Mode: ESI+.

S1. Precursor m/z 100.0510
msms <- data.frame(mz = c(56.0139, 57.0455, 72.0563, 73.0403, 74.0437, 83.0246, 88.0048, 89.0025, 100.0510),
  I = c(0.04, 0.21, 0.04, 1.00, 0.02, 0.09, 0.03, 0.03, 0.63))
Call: Ion C3H6N3O+, likely [M+H]+ of C3H5N3O; structure open. Retention time: 16 s.
Chance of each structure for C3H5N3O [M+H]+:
0.16 cyanomethylurea, N#CCNC(N)=O
0.07 5-amino-1H-imidazol-4-ol, Nc1[nH]cnc1O
0.06 N=C1OC(=N)C1N (in silico)
0.05 4-amino-1,3-dihydroimidazol-2-one, Nc1c[nH]c(=O)[nH]1
0.05 2,5-dihydro-1H-1,3,5-triazin-6-one, O=C1NC=NCN1
0.61 other
Annotated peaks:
56.0139 C2H2NO+ (CH4N2 lost)
57.0455 C2H5N2+ (HNCO lost)
73.0403 C2H5N2O+ (HCN lost)
83.0246 C3H3N2O+ (NH3 lost)
100.0510 C3H6N3O+ (precursor)

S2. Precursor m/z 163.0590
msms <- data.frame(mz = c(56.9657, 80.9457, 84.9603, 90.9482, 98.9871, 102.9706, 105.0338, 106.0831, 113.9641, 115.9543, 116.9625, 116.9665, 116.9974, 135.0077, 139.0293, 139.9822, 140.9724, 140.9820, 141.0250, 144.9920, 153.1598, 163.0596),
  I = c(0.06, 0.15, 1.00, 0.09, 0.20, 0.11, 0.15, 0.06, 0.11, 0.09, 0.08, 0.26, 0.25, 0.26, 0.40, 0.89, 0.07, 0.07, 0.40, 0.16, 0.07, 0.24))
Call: Unassigned. Retention time: 28 s.

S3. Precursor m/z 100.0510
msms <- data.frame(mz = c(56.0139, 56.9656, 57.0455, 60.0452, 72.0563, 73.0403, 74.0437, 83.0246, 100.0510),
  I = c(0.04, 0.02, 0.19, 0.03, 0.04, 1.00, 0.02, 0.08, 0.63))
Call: Ion C3H6N3O+, likely [M+H]+ of C3H5N3O; structure open. Retention time: 36 s.
Chance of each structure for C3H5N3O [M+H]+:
0.16 cyanomethylurea, N#CCNC(N)=O
0.07 5-amino-1H-imidazol-4-ol, Nc1[nH]cnc1O
0.06 N=C1OC(=N)C1N (in silico)
0.05 4-amino-1,3-dihydroimidazol-2-one, Nc1c[nH]c(=O)[nH]1
0.05 2,5-dihydro-1H-1,3,5-triazin-6-one, O=C1NC=NCN1
0.61 other
Annotated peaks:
56.0139 C2H2NO+ (CH4N2 lost)
57.0455 C2H5N2+ (HNCO lost)
73.0403 C2H5N2O+ (HCN lost)
83.0246 C3H3N2O+ (NH3 lost)
100.0510 C3H6N3O+ (precursor)

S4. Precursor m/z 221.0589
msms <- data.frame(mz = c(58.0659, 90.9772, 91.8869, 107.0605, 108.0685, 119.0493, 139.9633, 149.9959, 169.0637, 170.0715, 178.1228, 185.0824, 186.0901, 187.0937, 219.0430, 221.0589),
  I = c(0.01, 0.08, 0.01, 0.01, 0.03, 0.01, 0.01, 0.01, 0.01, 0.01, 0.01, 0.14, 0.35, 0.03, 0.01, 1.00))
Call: Ion C10H10ClN4+, likely [M+H]+ of C10H9ClN4; structure open. Retention time: 167 s.
Chance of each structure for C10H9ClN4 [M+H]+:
0.27 4-N-(5-chloropyrimidin-2-yl)benzene-1,4-diamine, Nc1ccc(Nc2ncc(Cl)cn2)cc1
0.12 Nc1ccc(Nc2nccc(Cl)n2)cc1 (in silico)
0.03 4-N-(6-chloropyridazin-3-yl)benzene-1,4-diamine, Nc1ccc(Nc2ccc(Cl)nn2)cc1
0.58 other
Annotated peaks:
185.0824 C10H9N4+ (HCl lost)
186.0901 C10H10N4+•
221.0589 C10H10ClN4+ (precursor)

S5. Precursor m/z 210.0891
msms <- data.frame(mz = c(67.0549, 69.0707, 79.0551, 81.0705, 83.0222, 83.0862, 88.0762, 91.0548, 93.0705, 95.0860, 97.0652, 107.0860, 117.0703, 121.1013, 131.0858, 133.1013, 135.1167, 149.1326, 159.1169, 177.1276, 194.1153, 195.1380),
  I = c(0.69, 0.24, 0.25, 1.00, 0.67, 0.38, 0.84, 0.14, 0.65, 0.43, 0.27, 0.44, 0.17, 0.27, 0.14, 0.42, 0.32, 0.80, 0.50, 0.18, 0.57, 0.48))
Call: Ion formula C9H17KNO2+; adduct and structure open. Another ion of the same compound would help confirm this. Retention time: 206 s.
Annotated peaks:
67.0549 C5H7+
69.0707 C5H9+
79.0551 C6H7+
81.0705 C6H9+
83.0862 C6H11+
88.0762 C4H10NO+
91.0548 C7H7+
93.0705 C7H9+
95.0860 C7H11+
97.0652 C6H9O+
107.0860 C8H11+
117.0703 C9H9+ (H8KNO2 lost)
121.1013 C9H13+ (H4KNO2 lost)

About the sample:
MS platform: Q Exactive
Study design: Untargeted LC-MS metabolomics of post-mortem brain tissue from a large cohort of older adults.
Run type: standard
Material: standard mix
Study: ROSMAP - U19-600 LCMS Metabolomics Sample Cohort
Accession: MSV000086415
